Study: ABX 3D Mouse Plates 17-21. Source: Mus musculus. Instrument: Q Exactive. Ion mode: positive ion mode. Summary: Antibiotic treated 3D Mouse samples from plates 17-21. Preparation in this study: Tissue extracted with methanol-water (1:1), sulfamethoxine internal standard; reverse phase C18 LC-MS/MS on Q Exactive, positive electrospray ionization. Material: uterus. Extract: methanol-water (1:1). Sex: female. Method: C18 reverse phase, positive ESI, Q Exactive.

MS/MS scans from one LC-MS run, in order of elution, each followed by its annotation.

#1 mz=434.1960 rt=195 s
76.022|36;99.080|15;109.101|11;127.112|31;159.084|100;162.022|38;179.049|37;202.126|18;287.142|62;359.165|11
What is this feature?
C18H32N3O7S+; most likely C18H31N3O7S as [M+H]+. No structure assigned. Likely class: Carboxylic acids and derivatives.
Structure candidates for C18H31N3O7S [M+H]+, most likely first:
  CCCCCC(=O)CCSCC(NC(=O)CCC(N)C(=O)O)C(=O)NCC(=O)O (in silico), p=0.21
  other, p=0.79
Peak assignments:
  359.165 = C16H27N2O5S+ loss of C2H5NO2
  287.142 = C13H23N2O3S+ loss of C5H9NO4
  202.126 = C10H20NOS+
  162.022 = C5H8NO3S+
  159.084 = C8H15OS+
  127.112 = C8H15O+
  109.101 = C8H13+
  99.080 = C6H11O+
  76.022 = C2H6NS+

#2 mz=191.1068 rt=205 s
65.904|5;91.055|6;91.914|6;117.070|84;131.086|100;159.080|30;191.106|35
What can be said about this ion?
The ion is C12H15O2+.
Peak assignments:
  191.106 = C12H15O2+ precursor
  159.080 = C11H11O+ loss of CH4O
  131.086 = C10H11+ loss of C2H4O2
  117.070 = C9H9+ loss of C3H6O2
  91.055 = C7H7+ loss of C5H8O2

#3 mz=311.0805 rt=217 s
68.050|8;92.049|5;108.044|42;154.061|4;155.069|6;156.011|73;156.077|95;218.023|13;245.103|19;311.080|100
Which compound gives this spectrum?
Level 2: Sulfadimethoxine | C12H14N4O4S | [M+H]+ | COc1cc(NS(=O)(=O)c2ccc(N)cc2)nc(OC)n1 Alternative with the same formula: Sulfadoxine (COc1ncnc(NS(=O)(=O)c2ccc(N)cc2)c1OC). Compound class: Benzenoids > Benzene and substituted derivatives.
Peak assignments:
  311.080 = C12H15N4O4S+ precursor
  245.103 = C12H13N4O2+ loss of H2O2S
  218.023 = C6H8N3O4S+ loss of C6H7N
  156.077 = C6H10N3O2+ loss of C6H5NO2S
  156.011 = C6H6NO2S+ loss of C6H9N3O2
  154.061 = C6H8N3O2+ loss of C6H7NO2S
  108.044 = C6H6NO+
  92.049 = C6H6N+

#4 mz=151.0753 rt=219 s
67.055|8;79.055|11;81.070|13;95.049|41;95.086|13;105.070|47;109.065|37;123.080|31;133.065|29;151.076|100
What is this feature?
The ion is C9H11O2+.
Peak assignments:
  151.076 = C9H11O2+ precursor
  133.065 = C9H9O+ loss of H2O
  123.080 = C8H11O+ loss of CO
  109.065 = C7H9O+ loss of C2H2O
  105.070 = C8H9+ loss of CH2O2
  95.086 = C7H11+ loss of C2O2
  95.049 = C6H7O+ loss of C3H4O
  81.070 = C6H9+ loss of C3H2O2
  79.055 = C6H7+ loss of C3H4O2
  67.055 = C5H7+ loss of C4H4O2

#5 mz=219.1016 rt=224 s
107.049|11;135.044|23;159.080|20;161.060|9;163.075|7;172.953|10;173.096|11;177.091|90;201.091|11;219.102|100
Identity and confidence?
The ion is C13H15O3+.
Peak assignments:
  219.102 = C13H15O3+ precursor
  201.091 = C13H13O2+ loss of H2O
  177.091 = C11H13O2+ loss of C2H2O
  173.096 = C12H13O+ loss of CH2O2
  163.075 = C10H11O2+ loss of C3H4O
  161.060 = C10H9O2+ loss of C3H6O
  159.080 = C11H11O+ loss of C2H4O2
  135.044 = C8H7O2+ loss of C5H8O
  107.049 = C7H7O+ loss of C6H8O2

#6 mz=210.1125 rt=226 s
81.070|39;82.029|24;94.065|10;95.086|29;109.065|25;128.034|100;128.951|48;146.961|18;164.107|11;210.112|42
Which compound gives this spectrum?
The ion is C11H16NO3+. Likely class: Carboxylic acids and derivatives.
Peak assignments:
  210.112 = C11H16NO3+ precursor
  164.107 = C10H14NO+ loss of CH2O2
  128.034 = C5H6NO3+ loss of C6H10
  109.065 = C7H9O+ loss of C4H7NO2
  95.086 = C7H11+ loss of C4H5NO3
  94.065 = C6H8N+ loss of C5H8O3
  82.029 = C4H4NO+ loss of C7H12O2
  81.070 = C6H9+ loss of C5H7NO3

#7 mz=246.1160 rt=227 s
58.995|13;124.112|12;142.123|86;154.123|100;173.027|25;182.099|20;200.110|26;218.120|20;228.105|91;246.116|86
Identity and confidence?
The ion is C11H20NO3S+. Likely class: Carboxylic acids and derivatives.
Peak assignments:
  246.116 = C11H20NO3S+ precursor
  228.105 = C11H18NO2S+ loss of H2O
  218.120 = C10H20NO2S+ loss of CO
  200.110 = C10H18NOS+ loss of CH2O2
  182.099 = C10H16NS+ loss of CH2O2 + H2O
  173.027 = C7H9O3S+ loss of C4H11N
  154.123 = C9H16NO+ loss of C2H4O2S
  142.123 = C8H16NO+ loss of C3H4O2S
  124.112 = C8H14N+ loss of C3H6O3S
  58.995 = C2H3S+ loss of C9H17NO3

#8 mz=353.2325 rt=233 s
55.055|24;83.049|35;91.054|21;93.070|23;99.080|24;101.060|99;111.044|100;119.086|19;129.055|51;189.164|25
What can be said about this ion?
The ion is C20H33O5+.
Peak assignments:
  189.164 = C14H21+ loss of C6H12O5
  129.055 = C6H9O3+
  119.086 = C9H11+
  111.044 = C6H7O2+
  101.060 = C5H9O2+
  99.080 = C6H11O+
  93.070 = C7H9+
  91.054 = C7H7+
  83.049 = C5H7O+
  55.055 = C4H7+

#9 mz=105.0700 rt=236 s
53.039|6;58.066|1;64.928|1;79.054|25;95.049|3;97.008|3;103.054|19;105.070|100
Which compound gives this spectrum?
The ion is C8H9+.
Peak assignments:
  105.070 = C8H9+ precursor
  79.054 = C6H7+ loss of C2H2
  53.039 = C4H5+ loss of C4H4

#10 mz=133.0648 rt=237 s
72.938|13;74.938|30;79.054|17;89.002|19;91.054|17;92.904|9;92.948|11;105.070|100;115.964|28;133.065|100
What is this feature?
The ion is C9H9O+. Likely class: Benzene and substituted derivatives.
Peak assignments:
  133.065 = C9H9O+ precursor
  105.070 = C8H9+ loss of CO
  91.054 = C7H7+ loss of C2H2O
  79.054 = C6H7+ loss of C3H2O

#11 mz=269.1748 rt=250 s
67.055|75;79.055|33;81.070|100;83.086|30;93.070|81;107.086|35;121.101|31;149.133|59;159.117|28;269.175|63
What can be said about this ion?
The ion is C15H25O4+.
Peak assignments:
  269.175 = C15H25O4+ precursor
  159.117 = C12H15+ loss of C3H10O4
  149.133 = C11H17+ loss of C4H8O4
  121.101 = C9H13+ loss of C6H12O4
  107.086 = C8H11+ loss of C7H14O4
  93.070 = C7H9+ loss of C8H16O4
  83.086 = C6H11+ loss of C9H14O4
  81.070 = C6H9+ loss of C9H16O4
  79.055 = C6H7+ loss of C9H18O4
  67.055 = C5H7+

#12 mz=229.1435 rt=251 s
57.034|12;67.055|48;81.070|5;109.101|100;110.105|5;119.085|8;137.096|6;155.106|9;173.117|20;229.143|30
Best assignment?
C12H21O4+; most likely C12H20O4 as [M+H]+. No structure assigned.
Peak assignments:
  229.143 = C12H21O4+ precursor
  173.117 = C9H17O3+ loss of C3H4O
  155.106 = C9H15O2+ loss of C3H6O2
  137.096 = C9H13O+ loss of C3H8O3
  119.085 = C9H11+ loss of C3H10O4
  109.101 = C8H13+ loss of C4H8O4
  81.070 = C6H9+ loss of C6H12O4
  67.055 = C5H7+ loss of C7H14O4
  57.034 = C3H5O+ loss of C9H16O3

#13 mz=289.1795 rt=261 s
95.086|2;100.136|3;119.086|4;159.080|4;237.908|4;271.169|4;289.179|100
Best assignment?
The ion is C18H25O3+.
Peak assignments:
  289.179 = C18H25O3+ precursor
  271.169 = C18H23O2+ loss of H2O
  159.080 = C11H11O+ loss of C7H14O2
  119.086 = C9H11+ loss of C9H14O3
  95.086 = C7H11+ loss of C11H14O3

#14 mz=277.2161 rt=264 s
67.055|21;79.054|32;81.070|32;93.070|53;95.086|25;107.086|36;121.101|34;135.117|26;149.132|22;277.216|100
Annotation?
The ion is C18H29O2+.
Peak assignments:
  277.216 = C18H29O2+ precursor
  149.132 = C11H17+ loss of C7H12O2
  135.117 = C10H15+ loss of C8H14O2
  121.101 = C9H13+ loss of C9H16O2
  107.086 = C8H11+ loss of C10H18O2
  95.086 = C7H11+ loss of C11H18O2
  93.070 = C7H9+ loss of C11H20O2
  81.070 = C6H9+ loss of C12H20O2
  79.054 = C6H7+ loss of C12H22O2
  67.055 = C5H7+

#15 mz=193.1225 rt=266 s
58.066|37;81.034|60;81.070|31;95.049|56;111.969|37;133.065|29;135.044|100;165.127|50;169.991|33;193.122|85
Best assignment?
The ion is C12H17O2+.
Peak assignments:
  193.122 = C12H17O2+ precursor
  165.127 = C11H17O+ loss of CO
  135.044 = C8H7O2+ loss of C4H10
  133.065 = C9H9O+ loss of C3H8O
  95.049 = C6H7O+ loss of C6H10O
  81.070 = C6H9+ loss of C6H8O2
  81.034 = C5H5O+ loss of C7H12O

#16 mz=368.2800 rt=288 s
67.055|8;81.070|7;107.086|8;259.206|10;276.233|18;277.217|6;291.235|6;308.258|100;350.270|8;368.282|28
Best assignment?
The ion is C21H38NO4+.
Peak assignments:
  368.282 = C21H38NO4+ precursor
  350.270 = C21H36NO3+ loss of H2O
  308.258 = C19H34NO2+ loss of C2H4O2
  277.217 = C18H29O2+ loss of C3H9NO2
  276.233 = C18H30NO+ loss of C3H8O3
  259.206 = C18H27O+ loss of C3H11NO3
  107.086 = C8H11+
  81.070 = C6H9+
  67.055 = C5H7+

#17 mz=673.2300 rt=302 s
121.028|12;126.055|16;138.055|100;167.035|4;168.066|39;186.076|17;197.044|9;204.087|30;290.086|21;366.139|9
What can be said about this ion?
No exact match. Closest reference: 6'-SLN, CC(=O)NC1C(O)OC(CO)C(OC2OC(COC3(C(=O)O)CC(O)C(NC(C)=O)C(C(O)C(O)CO)O3)C(O)C(O)C2O)C1O ([M+H-H2O]+ 657.2349), shifted by +15.9949 (+O). That gives C25H41N2O19+. Most simply an extra oxygen (hydroxylated or oxidized form), position undetermined.
Peak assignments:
  366.139 = C14H24NO10+
  290.086 = C11H16NO8+
  204.087 = C8H14NO5+
  197.044 = C9H9O5+
  186.076 = C8H12NO4+
  168.066 = C8H10NO3+
  167.035 = C8H7O4+
  138.055 = C7H8NO2+
  126.055 = C6H8NO2+
  121.028 = C7H5O2+

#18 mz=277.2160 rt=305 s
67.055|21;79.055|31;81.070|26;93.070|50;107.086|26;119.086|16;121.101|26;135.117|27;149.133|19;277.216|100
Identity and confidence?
The ion is C18H29O2+.
Peak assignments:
  277.216 = C18H29O2+ precursor
  149.133 = C11H17+ loss of C7H12O2
  135.117 = C10H15+ loss of C8H14O2
  121.101 = C9H13+ loss of C9H16O2
  119.086 = C9H11+ loss of C9H18O2
  107.086 = C8H11+ loss of C10H18O2
  93.070 = C7H9+ loss of C11H20O2
  81.070 = C6H9+ loss of C12H20O2
  79.055 = C6H7+ loss of C12H22O2
  67.055 = C5H7+

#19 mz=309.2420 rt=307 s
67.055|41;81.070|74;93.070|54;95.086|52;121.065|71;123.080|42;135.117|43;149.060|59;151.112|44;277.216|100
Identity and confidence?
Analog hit: FA 18:3;O | [M+H]+ | delta +14.0157 | +CH2. Ion C19H33O3+, neutral C19H32O3. Most simply one more CH2 (methylated form or homolog), position undetermined. The link is tentative.
Peak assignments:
  277.216 = C18H29O2+ loss of CH4O
  151.112 = C10H15O+ loss of C9H18O2
  135.117 = C10H15+ loss of C9H18O3
  123.080 = C8H11O+ loss of C11H22O2
  121.065 = C8H9O+ loss of C11H24O2
  95.086 = C7H11+
  93.070 = C7H9+
  81.070 = C6H9+
  67.055 = C5H7+

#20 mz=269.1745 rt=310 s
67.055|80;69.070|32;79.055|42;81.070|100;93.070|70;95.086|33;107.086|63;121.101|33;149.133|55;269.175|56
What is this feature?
The ion is C15H25O4+.
Peak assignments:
  269.175 = C15H25O4+ precursor
  149.133 = C11H17+ loss of C4H8O4
  121.101 = C9H13+ loss of C6H12O4
  107.086 = C8H11+ loss of C7H14O4
  95.086 = C7H11+ loss of C8H14O4
  93.070 = C7H9+ loss of C8H16O4
  81.070 = C6H9+ loss of C9H16O4
  79.055 = C6H7+ loss of C9H18O4
  69.070 = C5H9+
  67.055 = C5H7+

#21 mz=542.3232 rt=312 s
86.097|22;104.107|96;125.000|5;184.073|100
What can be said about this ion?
Level 3: LPC 20:5 | C28H48NO7P | [M+H]+. The chain is known only by its carbons and double bonds.
Peak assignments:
  184.073 = C5H15NO4P+
  125.000 = C2H6O4P+
  104.107 = C5H14NO+
  86.097 = C5H12N+

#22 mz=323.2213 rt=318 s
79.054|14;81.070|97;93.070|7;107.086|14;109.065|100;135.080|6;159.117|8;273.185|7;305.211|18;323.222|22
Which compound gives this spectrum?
The ion is C19H31O4+.
Peak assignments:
  323.222 = C19H31O4+ precursor
  305.211 = C19H29O3+ loss of H2O
  273.185 = C18H25O2+ loss of CH6O2
  159.117 = C12H15+ loss of C7H16O4
  135.080 = C9H11O+ loss of C10H20O3
  109.065 = C7H9O+
  107.086 = C8H11+
  93.070 = C7H9+
  81.070 = C6H9+
  79.054 = C6H7+

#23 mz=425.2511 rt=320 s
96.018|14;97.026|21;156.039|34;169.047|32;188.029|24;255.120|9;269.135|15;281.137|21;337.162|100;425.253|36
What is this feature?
C21H38NaO7+; most likely C21H38O7 as [M+Na]+. No structure assigned.
Peak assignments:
  425.253 = C21H38NaO7+ precursor
  337.162 = C16H26NaO6+ loss of C5H12O
  281.137 = C13H22NaO5+ loss of C8H16O2
  255.120 = C11H20NaO5+ loss of C10H18O2
  169.047 = C6H10NaO4+
  97.026 = C3H6NaO2+

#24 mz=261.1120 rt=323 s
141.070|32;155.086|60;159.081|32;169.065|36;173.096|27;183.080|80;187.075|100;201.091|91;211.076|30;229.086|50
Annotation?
The ion is C15H17O4+.
Peak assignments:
  229.086 = C14H13O3+ loss of CH4O
  211.076 = C14H11O2+ loss of CH6O2
  201.091 = C13H13O2+ loss of C2H4O2
  187.075 = C12H11O2+ loss of C3H6O2
  183.080 = C13H11O+ loss of C2H6O3
  173.096 = C12H13O+ loss of C3H4O3
  169.065 = C12H9O+ loss of C3H8O3
  159.081 = C11H11O+ loss of C4H6O3
  155.086 = C12H11+ loss of C3H6O4
  141.070 = C11H9+ loss of C4H8O4

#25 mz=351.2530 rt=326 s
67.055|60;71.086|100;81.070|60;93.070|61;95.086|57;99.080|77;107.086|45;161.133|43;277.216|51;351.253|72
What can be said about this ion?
The ion is C21H35O4+.
Peak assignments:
  351.253 = C21H35O4+ precursor
  277.216 = C18H29O2+ loss of C3H6O2
  161.133 = C12H17+ loss of C9H18O4
  107.086 = C8H11+
  99.080 = C6H11O+
  95.086 = C7H11+
  93.070 = C7H9+
  81.070 = C6H9+
  71.086 = C5H11+
  67.055 = C5H7+

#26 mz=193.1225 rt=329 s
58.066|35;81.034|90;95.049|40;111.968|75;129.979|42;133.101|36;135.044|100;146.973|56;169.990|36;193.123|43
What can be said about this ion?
The ion is C12H17O2+.
Structure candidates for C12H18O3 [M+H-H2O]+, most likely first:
  2-furan-octanoic acid, O=C(O)CCCCCCCc1ccco1, p=0.46
  Jasmonic acid, CCC=CCC1C(=O)CCC1CC(=O)O, p=0.05
  other, p=0.49
Peak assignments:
  193.123 = C12H17O2+ precursor
  135.044 = C8H7O2+ loss of C4H10
  133.101 = C10H13+ loss of C2H4O2
  95.049 = C6H7O+ loss of C6H10O
  81.034 = C5H5O+ loss of C7H12O

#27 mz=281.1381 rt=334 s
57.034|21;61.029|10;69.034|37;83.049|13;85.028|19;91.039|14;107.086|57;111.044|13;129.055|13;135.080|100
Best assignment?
The ion is C15H21O5+.
Structure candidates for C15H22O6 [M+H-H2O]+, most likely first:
  Cc1ccc(C2OC(CO)C(O)C(C(O)CO)O2)cc1C, p=0.27
  Cc1ccc(C2OCC(O)C(C(O)C(O)CO)O2)cc1C, p=0.09
  Cc1ccc(C2OCC(O)C(C(O)C(O)CO)O2)c(C)c1, p=0.07
  other, p=0.57
Peak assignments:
  135.080 = C9H11O+ loss of C6H10O4
  129.055 = C6H9O3+ loss of C9H12O2
  111.044 = C6H7O2+ loss of C9H14O3
  107.086 = C8H11+ loss of C7H10O5
  91.039 = C3H7O3+ loss of C12H14O2
  85.028 = C4H5O2+ loss of C11H16O3
  83.049 = C5H7O+ loss of C10H14O4
  69.034 = C4H5O+
  61.029 = C2H5O2+
  57.034 = C3H5O+

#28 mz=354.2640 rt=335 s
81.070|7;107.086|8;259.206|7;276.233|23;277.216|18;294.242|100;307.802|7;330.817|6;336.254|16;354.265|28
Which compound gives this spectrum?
The ion is C20H36NO4+.
Peak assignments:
  354.265 = C20H36NO4+ precursor
  336.254 = C20H34NO3+ loss of H2O
  294.242 = C18H32NO2+ loss of C2H4O2
  277.216 = C18H29O2+ loss of C2H7NO2
  276.233 = C18H30NO+ loss of C2H6O3
  259.206 = C18H27O+ loss of C2H9NO3
  107.086 = C8H11+
  81.070 = C6H9+

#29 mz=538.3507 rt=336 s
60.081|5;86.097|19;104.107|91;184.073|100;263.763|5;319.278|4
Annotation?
Lipid LPC 18:1;O (C26H52NO8P, [M+H]+); chains and positions are not fixed.
Peak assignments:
  184.073 = C5H15NO4P+
  104.107 = C5H14NO+
  86.097 = C5H12N+
  60.081 = C3H10N+

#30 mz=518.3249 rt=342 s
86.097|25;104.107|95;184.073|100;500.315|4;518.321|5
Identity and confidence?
[M+H]+ of LPC 18:3, C26H48NO7P (rule-based lipid annotation).
Peak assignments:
  518.321 = C26H49NO7P+ precursor
  500.315 = C26H47NO6P+ loss of H2O
  184.073 = C5H15NO4P+
  104.107 = C5H14NO+
  86.097 = C5H12N+

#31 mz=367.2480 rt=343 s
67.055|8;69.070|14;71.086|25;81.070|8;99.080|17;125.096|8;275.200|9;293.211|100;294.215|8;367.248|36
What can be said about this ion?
The ion is C21H35O5+.
Peak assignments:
  367.248 = C21H35O5+ precursor
  293.211 = C18H29O3+ loss of C3H6O2
  275.200 = C18H27O2+ loss of C3H8O3
  125.096 = C8H13O+
  99.080 = C6H11O+
  81.070 = C6H9+
  71.086 = C5H11+
  69.070 = C5H9+
  67.055 = C5H7+

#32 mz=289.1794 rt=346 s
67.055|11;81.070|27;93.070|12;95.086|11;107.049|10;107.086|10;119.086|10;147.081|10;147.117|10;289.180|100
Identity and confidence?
The ion is C18H25O3+.
Peak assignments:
  289.180 = C18H25O3+ precursor
  147.117 = C11H15+ loss of C7H10O3
  147.081 = C10H11O+ loss of C8H14O2
  119.086 = C9H11+ loss of C9H14O3
  107.086 = C8H11+ loss of C10H14O3
  107.049 = C7H7O+ loss of C11H18O2
  95.086 = C7H11+ loss of C11H14O3
  93.070 = C7H9+ loss of C11H16O3
  81.070 = C6H9+
  67.055 = C5H7+

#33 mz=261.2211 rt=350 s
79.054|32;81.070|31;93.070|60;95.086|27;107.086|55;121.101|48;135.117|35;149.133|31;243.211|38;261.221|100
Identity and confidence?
The ion is C18H29O+.
Peak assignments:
  261.221 = C18H29O+ precursor
  243.211 = C18H27+ loss of H2O
  149.133 = C11H17+ loss of C7H12O
  135.117 = C10H15+ loss of C8H14O
  121.101 = C9H13+ loss of C9H16O
  107.086 = C8H11+ loss of C10H18O
  95.086 = C7H11+ loss of C11H18O
  93.070 = C7H9+ loss of C11H20O
  81.070 = C6H9+ loss of C12H20O
  79.054 = C6H7+ loss of C12H22O

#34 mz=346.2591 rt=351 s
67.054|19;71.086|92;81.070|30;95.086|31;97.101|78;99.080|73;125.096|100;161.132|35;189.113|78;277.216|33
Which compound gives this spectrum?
The ion is C18H36NO5+.
Peak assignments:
  189.113 = C9H17O4+ loss of C9H19NO
  161.132 = C12H17+ loss of C6H19NO5
  125.096 = C8H13O+
  99.080 = C6H11O+
  97.101 = C7H13+
  95.086 = C7H11+
  81.070 = C6H9+
  71.086 = C5H11+
  67.054 = C5H7+

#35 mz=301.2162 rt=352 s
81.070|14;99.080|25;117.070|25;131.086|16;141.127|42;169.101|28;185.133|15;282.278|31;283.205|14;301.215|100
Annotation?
The ion is C20H29O2+.
Peak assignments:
  301.215 = C20H29O2+ precursor
  283.205 = C20H27O+ loss of H2O
  185.133 = C14H17+ loss of C6H12O2
  169.101 = C13H13+ loss of C7H16O2
  141.127 = C9H17O+ loss of C11H12O
  131.086 = C10H11+ loss of C10H18O2
  117.070 = C9H9+ loss of C11H20O2
  99.080 = C6H11O+
  81.070 = C6H9+

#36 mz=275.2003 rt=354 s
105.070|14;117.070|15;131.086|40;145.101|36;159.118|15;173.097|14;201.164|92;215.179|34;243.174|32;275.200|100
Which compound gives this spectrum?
The ion is C18H27O2+.
Peak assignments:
  275.200 = C18H27O2+ precursor
  243.174 = C17H23O+ loss of CH4O
  215.179 = C16H23+ loss of C2H4O2
  201.164 = C15H21+ loss of C3H6O2
  173.097 = C12H13O+ loss of C6H14O
  145.101 = C11H13+ loss of C7H14O2
  131.086 = C10H11+ loss of C8H16O2
  117.070 = C9H9+ loss of C9H18O2
  105.070 = C8H9+ loss of C10H18O2

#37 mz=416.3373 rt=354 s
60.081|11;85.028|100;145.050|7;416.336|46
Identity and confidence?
Level 3: CAR 16:0;O | C23H45NO5 | [M+H]+.
Peak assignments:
  416.336 = C23H46NO5+ precursor
  145.050 = C6H9O4+
  85.028 = C4H5O2+
  60.081 = C3H10N+

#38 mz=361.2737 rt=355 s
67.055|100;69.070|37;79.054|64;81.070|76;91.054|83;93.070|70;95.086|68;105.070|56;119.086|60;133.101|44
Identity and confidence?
The ion is C23H37O3+.
Peak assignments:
  133.101 = C10H13+
  119.086 = C9H11+
  105.070 = C8H9+
  95.086 = C7H11+
  93.070 = C7H9+
  91.054 = C7H7+
  81.070 = C6H9+
  79.054 = C6H7+
  69.070 = C5H9+
  67.055 = C5H7+
